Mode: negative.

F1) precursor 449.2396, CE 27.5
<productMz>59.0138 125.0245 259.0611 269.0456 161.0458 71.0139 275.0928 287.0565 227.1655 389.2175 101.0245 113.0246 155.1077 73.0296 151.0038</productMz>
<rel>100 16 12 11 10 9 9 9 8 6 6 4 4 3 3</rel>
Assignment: Composition C21H37O10-; not identified further.
Assigned peaks: 389.2175 C19H33O8-; 227.1655 C13H23O3-; 161.0458 C6H9O5-; 125.0245 C6H5O3-; 101.0245 C4H5O3-; 71.0139 C3H3O2-; 59.0138 C2H3O2-
Candidates for C19H34O8 [M+CH3COO]-, with the chance of each: 7-Megastigmene-3,6,9-triol 9-glucoside, CC(C=CC1(O)C(C)CC(O)CC1(C)C)OC1OC(CO)C(O)C(O)C1O, p=0.09; Rehmaionoside B, CC(O)C=CC1(O)C(C)(C)CCCC1(C)OC1OC(CO)C(O)C(O)C1O, p=0.04; not listed, p=0.87

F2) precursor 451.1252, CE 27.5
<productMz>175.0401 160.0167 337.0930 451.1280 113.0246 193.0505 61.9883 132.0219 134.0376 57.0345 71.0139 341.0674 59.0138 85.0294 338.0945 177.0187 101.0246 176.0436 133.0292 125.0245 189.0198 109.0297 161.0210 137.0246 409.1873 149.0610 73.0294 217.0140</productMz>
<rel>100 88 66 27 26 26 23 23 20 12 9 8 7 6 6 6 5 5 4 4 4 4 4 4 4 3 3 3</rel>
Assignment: Composition C21H23O11-; not identified further. Class: Cinnamic acids and derivatives.
Assigned peaks: 451.1280 C21H23O11- (precursor); 341.0674 C18H13O7-; 337.0930 C16H17O8-; 193.0505 C10H9O4-; 177.0187 C9H5O4-; 175.0401 C10H7O3-; 134.0376 C8H6O2-•; 133.0292 C8H5O2-; 125.0245 C6H5O3-; 113.0246 C5H5O3-; 109.0297 C6H5O2-; 101.0246 C4H5O3-; 85.0294 C4H5O2-; 71.0139 C3H3O2-; 59.0138 C2H3O2-; 57.0345 C3H5O-

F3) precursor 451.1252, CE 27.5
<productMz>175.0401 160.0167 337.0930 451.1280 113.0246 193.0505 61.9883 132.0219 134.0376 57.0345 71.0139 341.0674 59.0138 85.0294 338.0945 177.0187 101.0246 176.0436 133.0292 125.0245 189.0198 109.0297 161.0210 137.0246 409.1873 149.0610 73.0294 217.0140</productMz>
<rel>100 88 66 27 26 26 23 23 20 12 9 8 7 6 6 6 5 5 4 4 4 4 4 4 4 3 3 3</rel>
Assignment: Composition C21H23O11-; not identified further. Class: Cinnamic acids and derivatives.
Assigned peaks: 451.1280 C21H23O11- (precursor); 341.0674 C18H13O7-; 337.0930 C16H17O8-; 193.0505 C10H9O4-; 177.0187 C9H5O4-; 175.0401 C10H7O3-; 134.0376 C8H6O2-•; 133.0292 C8H5O2-; 125.0245 C6H5O3-; 113.0246 C5H5O3-; 109.0297 C6H5O2-; 101.0246 C4H5O3-; 85.0294 C4H5O2-; 71.0139 C3H3O2-; 59.0138 C2H3O2-; 57.0345 C3H5O-

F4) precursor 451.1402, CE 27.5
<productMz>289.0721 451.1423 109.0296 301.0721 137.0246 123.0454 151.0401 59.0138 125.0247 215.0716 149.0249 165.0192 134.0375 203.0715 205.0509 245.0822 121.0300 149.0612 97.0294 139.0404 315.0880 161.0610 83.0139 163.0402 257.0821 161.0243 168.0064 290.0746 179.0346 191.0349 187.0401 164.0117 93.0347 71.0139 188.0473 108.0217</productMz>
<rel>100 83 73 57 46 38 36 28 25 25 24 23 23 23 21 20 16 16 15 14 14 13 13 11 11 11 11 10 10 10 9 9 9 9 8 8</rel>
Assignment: Ion C25H23O8-, likely [M-H]- of C25H24O8; structure open. Class: Flavonoids.
Assigned peaks: 451.1423 C25H23O8- (precursor); 315.0880 C17H15O6-; 301.0721 C16H13O6-; 289.0721 C15H13O6-; 257.0821 C15H13O4-; 245.0822 C14H13O4-; 215.0716 C13H11O3-; 205.0509 C11H9O4-; 203.0715 C12H11O3-; 191.0349 C10H7O4-; 187.0401 C11H7O3-; 179.0346 C9H7O4-; 168.0064 C7H4O5-•; 165.0192 C8H5O4-; 163.0402 C9H7O3-; 161.0610 C10H9O2-; 161.0243 C9H5O3-; 151.0401 C8H7O3-; 149.0612 C9H9O2-; 149.0249 C8H5O3-; 139.0404 C7H7O3-; 137.0246 C7H5O3-; 134.0375 C8H6O2-•; 125.0247 C6H5O3-; 123.0454 C7H7O2-; 121.0300 C7H5O2-; 109.0296 C6H5O2-; 97.0294 C5H5O2-; 93.0347 C6H5O-; 83.0139 C4H3O2-; 71.0139 C3H3O2-; 59.0138 C2H3O2-

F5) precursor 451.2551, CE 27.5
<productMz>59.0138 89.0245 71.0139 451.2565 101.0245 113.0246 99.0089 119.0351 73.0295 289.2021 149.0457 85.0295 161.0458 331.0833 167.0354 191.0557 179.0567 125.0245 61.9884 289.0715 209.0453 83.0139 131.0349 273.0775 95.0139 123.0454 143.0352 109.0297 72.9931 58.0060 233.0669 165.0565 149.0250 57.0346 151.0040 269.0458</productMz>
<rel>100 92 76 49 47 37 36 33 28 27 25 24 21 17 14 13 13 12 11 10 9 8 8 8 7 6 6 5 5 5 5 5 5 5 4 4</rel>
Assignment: Composition C21H39O10-; not identified further.
Assigned peaks: 451.2565 C21H39O10- (precursor); 289.2021 C15H29O5-; 233.0669 C9H13O7-; 209.0453 C10H9O5-; 191.0557 C7H11O6-; 179.0567 C6H11O6-; 167.0354 C8H7O4-; 165.0565 C9H9O3-; 161.0458 C6H9O5-; 149.0457 C5H9O5-; 149.0250 C8H5O3-; 143.0352 C6H7O4-; 131.0349 C5H7O4-; 125.0245 C6H5O3-; 123.0454 C7H7O2-; 119.0351 C4H7O4-; 113.0246 C5H5O3-; 109.0297 C6H5O2-; 101.0245 C4H5O3-; 99.0089 C4H3O3-; 95.0139 C5H3O2-; 89.0245 C3H5O3-; 85.0295 C4H5O2-; 83.0139 C4H3O2-; 73.0295 C3H5O2-; 72.9931 C2HO3-; 71.0139 C3H3O2-; 59.0138 C2H3O2-; 57.0346 C3H5O-

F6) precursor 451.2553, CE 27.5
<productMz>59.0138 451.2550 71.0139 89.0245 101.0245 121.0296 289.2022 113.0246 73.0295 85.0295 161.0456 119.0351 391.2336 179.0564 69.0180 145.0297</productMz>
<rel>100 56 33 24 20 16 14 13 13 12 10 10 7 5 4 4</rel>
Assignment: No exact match. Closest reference: a known compound, CCCCCCCCCCCCOC1OC(CO)C(OC2OC(CO)C(O)C(O)C2O)C(O)C1O ([M-H]- 509.2967), shifted by -58.0419 (-C3H6O). 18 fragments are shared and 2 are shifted. That gives C21H40O10 ([M-H]-). The formula is firmer than the structure.
Assigned peaks: 451.2550 C21H39O10- (precursor); 289.2022 C15H29O5-; 179.0564 C6H11O6-; 161.0456 C6H9O5-; 119.0351 C4H7O4-; 113.0246 C5H5O3-; 101.0245 C4H5O3-; 89.0245 C3H5O3-; 85.0295 C4H5O2-; 73.0295 C3H5O2-; 71.0139 C3H3O2-; 59.0138 C2H3O2-

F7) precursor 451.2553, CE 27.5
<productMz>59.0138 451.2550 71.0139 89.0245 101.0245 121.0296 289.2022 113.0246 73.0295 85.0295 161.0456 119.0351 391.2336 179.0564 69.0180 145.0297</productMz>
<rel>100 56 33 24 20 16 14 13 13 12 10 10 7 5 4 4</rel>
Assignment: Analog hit: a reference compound | CCCCCCCCCCCCOC1OC(CO)C(OC2OC(CO)C(O)C(O)C2O)C(O)C1O | [M-H]- | delta -58.0419 | -C3H6O. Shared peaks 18, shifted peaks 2. Formula C21H40O10, [M-H]-. The link is tentative.
Assigned peaks: 451.2550 C21H39O10- (precursor); 289.2022 C15H29O5-; 179.0564 C6H11O6-; 161.0456 C6H9O5-; 119.0351 C4H7O4-; 113.0246 C5H5O3-; 101.0245 C4H5O3-; 89.0245 C3H5O3-; 85.0295 C4H5O2-; 73.0295 C3H5O2-; 71.0139 C3H3O2-; 59.0138 C2H3O2-

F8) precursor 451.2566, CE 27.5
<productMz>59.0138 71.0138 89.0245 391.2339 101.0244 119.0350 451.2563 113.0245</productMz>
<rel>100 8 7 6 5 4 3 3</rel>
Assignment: Composition C21H39O10-; not identified further.
Assigned peaks: 451.2563 C21H39O10- (precursor); 391.2339 C19H35O8-; 101.0244 C4H5O3-; 89.0245 C3H5O3-; 71.0138 C3H3O2-; 59.0138 C2H3O2-

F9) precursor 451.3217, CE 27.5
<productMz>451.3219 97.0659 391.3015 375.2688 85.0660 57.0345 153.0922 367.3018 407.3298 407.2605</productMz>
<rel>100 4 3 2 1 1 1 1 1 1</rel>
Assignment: Composition C30H43O3-; not identified further.
Assigned peaks: 451.3219 C30H43O3- (precursor); 407.2605 C27H35O3-; 391.3015 C28H39O-; 367.3018 C26H39O-; 153.0922 C9H13O2-; 97.0659 C6H9O-; 85.0660 C5H9O-; 57.0345 C3H5O-

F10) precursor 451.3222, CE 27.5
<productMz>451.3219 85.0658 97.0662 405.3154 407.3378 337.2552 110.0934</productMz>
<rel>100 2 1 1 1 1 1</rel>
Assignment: Composition C30H43O3-; not identified further.
Assigned peaks: 451.3219 C30H43O3- (precursor); 337.2552 C24H33O-; 97.0662 C6H9O-; 85.0658 C5H9O-

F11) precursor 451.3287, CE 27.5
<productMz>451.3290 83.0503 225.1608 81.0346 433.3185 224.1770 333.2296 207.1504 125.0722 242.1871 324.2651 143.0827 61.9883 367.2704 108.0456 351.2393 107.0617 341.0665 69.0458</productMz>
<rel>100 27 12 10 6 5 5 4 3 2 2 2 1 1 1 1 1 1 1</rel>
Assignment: Composition C24H43N4O4-; not identified further. Class: Lactams.
Assigned peaks: 451.3290 C24H43N4O4- (precursor); 433.3185 C24H41N4O3-; 333.2296 C18H29N4O2-; 242.1871 C12H24N3O2-; 225.1608 C12H21N2O2-; 224.1770 C12H22N3O-; 207.1504 C12H19N2O-; 143.0827 C6H11N2O2-; 125.0722 C6H9N2O-; 108.0456 C6H6NO-; 83.0503 C5H7O-; 81.0346 C5H5O-

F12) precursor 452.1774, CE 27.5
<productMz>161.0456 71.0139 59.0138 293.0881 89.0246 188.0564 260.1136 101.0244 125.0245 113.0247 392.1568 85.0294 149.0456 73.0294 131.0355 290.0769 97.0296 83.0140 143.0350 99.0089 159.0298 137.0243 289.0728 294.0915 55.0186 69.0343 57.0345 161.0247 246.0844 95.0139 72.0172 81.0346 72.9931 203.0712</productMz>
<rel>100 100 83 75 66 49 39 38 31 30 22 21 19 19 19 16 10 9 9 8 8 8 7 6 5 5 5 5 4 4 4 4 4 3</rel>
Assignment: Composition C18H30NO12-; not identified further. Class: Organooxygen compounds.
Assigned peaks: 392.1568 C16H26NO10-; 293.0881 C11H17O9-; 289.0728 C15H13O6-; 260.1136 C11H18NO6-; 246.0844 C6H16NO9-; 188.0564 C7H10NO5-; 161.0456 C6H9O5-; 161.0247 C9H5O3-; 159.0298 C6H7O5-; 149.0456 C5H9O5-; 143.0350 C6H7O4-; 137.0243 C7H5O3-; 131.0355 C5H7O4-; 125.0245 C6H5O3-; 113.0247 C5H5O3-; 101.0244 C4H5O3-; 99.0089 C4H3O3-; 97.0296 C5H5O2-; 95.0139 C5H3O2-; 89.0246 C3H5O3-; 85.0294 C4H5O2-; 83.0140 C4H3O2-; 73.0294 C3H5O2-; 71.0139 C3H3O2-; 69.0343 C4H5O-; 59.0138 C2H3O2-; 57.0345 C3H5O-; 55.0186 C3H3O-

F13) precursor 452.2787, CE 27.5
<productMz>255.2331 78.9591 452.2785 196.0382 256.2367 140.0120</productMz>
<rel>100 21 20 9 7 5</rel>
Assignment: Fragments are those of a lysophosphatidylethanolamine. Mass fits LPE 16:0, C21H44NO7P, as [M-H]-.
Assigned peaks: 452.2785 C21H43NO7P- (precursor); 255.2331 C16H31O2-; 196.0382 C5H11NO5P-; 140.0120 C2H7NO4P-; 78.9591 O3P-

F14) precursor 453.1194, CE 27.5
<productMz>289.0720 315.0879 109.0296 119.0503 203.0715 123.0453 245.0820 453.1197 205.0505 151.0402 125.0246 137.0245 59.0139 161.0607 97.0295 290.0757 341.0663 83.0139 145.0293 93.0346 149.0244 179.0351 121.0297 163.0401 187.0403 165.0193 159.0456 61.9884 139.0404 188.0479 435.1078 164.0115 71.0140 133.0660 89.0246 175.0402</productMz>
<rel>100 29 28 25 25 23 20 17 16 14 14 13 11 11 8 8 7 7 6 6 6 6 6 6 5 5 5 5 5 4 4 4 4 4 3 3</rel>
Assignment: Ion C24H21O9-, likely [M-H]- of C24H22O9; structure open.
Assigned peaks: 453.1197 C24H21O9- (precursor); 341.0663 C18H13O7-; 315.0879 C17H15O6-; 289.0720 C15H13O6-; 245.0820 C14H13O4-; 205.0505 C11H9O4-; 203.0715 C12H11O3-; 187.0403 C11H7O3-; 179.0351 C9H7O4-; 165.0193 C8H5O4-; 163.0401 C9H7O3-; 161.0607 C10H9O2-; 159.0456 C10H7O2-; 151.0402 C8H7O3-; 149.0244 C8H5O3-; 145.0293 C9H5O2-; 139.0404 C7H7O3-; 137.0245 C7H5O3-; 125.0246 C6H5O3-; 123.0453 C7H7O2-; 121.0297 C7H5O2-; 119.0503 C8H7O-; 109.0296 C6H5O2-; 97.0295 C5H5O2-; 93.0346 C6H5O-; 83.0139 C4H3O2-; 59.0139 C2H3O2-

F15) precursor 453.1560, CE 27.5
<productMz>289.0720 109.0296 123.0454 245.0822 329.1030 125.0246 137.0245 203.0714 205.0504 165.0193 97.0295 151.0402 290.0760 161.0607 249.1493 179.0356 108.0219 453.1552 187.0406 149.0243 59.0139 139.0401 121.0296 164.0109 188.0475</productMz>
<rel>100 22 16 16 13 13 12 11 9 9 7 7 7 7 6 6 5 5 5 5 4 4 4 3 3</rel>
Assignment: Ion C25H25O8-, likely [M-H]- of C25H26O8; structure open. Class: Flavonoids.
Assigned peaks: 453.1552 C25H25O8- (precursor); 329.1030 C18H17O6-; 289.0720 C15H13O6-; 245.0822 C14H13O4-; 205.0504 C11H9O4-; 203.0714 C12H11O3-; 187.0406 C11H7O3-; 179.0356 C9H7O4-; 165.0193 C8H5O4-; 161.0607 C10H9O2-; 151.0402 C8H7O3-; 149.0243 C8H5O3-; 139.0401 C7H7O3-; 137.0245 C7H5O3-; 125.0246 C6H5O3-; 123.0454 C7H7O2-; 109.0296 C6H5O2-; 97.0295 C5H5O2-; 59.0139 C2H3O2-

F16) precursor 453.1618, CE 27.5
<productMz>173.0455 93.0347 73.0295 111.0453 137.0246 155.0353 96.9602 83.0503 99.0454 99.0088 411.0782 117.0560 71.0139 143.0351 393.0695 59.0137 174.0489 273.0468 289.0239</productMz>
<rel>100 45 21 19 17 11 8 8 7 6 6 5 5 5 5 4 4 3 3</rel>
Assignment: Tentative composition C18H29O13-.
Assigned peaks: 173.0455 C7H9O5-; 155.0353 C7H7O4-; 143.0351 C6H7O4-; 137.0246 C7H5O3-; 117.0560 C5H9O3-; 111.0453 C6H7O2-; 99.0454 C5H7O2-; 99.0088 C4H3O3-; 93.0347 C6H5O-; 83.0503 C5H7O-; 73.0295 C3H5O2-; 71.0139 C3H3O2-

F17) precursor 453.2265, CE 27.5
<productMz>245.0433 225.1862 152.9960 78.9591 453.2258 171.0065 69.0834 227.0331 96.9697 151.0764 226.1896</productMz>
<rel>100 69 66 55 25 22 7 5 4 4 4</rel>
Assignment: Fragments are those of a lysophosphatidylglycerol. Mass fits LPG 14:1, C20H39O9P, as [M-H]-.
Assigned peaks: 453.2258 C20H38O9P- (precursor); 245.0433 C6H14O8P-; 227.0331 C6H12O7P-; 225.1862 C14H25O2-; 171.0065 C3H8O6P-; 152.9960 C3H6O5P-; 151.0764 C9H11O2-; 96.9697 H2O4P-; 78.9591 O3P-

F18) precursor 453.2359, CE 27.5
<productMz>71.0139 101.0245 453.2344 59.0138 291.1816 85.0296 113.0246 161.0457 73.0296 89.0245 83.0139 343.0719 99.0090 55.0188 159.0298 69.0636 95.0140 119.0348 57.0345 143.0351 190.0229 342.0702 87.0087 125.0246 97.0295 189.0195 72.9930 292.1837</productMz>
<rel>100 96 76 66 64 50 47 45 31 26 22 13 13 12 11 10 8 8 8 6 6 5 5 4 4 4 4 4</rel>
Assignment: Level 3: related to the [M-H]- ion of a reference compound, CC(C)CCC(O)CCOC1OC(CO)C(O)C(O)C1OC1OC(CO)C(O)C(O)C1O, with -O (-15.9949 Da). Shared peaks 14, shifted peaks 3. Ion C20H37O11-, neutral C20H38O11. Likely change: one oxygen fewer (a deoxy form). The formula is firmer than the structure. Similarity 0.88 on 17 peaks.
Assigned peaks: 453.2344 C20H37O11- (precursor); 291.1816 C14H27O6-; 161.0457 C6H9O5-; 159.0298 C6H7O5-; 143.0351 C6H7O4-; 125.0246 C6H5O3-; 119.0348 C4H7O4-; 113.0246 C5H5O3-; 101.0245 C4H5O3-; 99.0090 C4H3O3-; 97.0295 C5H5O2-; 95.0140 C5H3O2-; 89.0245 C3H5O3-; 85.0296 C4H5O2-; 83.0139 C4H3O2-; 73.0296 C3H5O2-; 71.0139 C3H3O2-; 59.0138 C2H3O2-; 57.0345 C3H5O-; 55.0188 C3H3O-

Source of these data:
Source given for the study: Schisandra chinensis
Acquired on: Q Exactive
Title: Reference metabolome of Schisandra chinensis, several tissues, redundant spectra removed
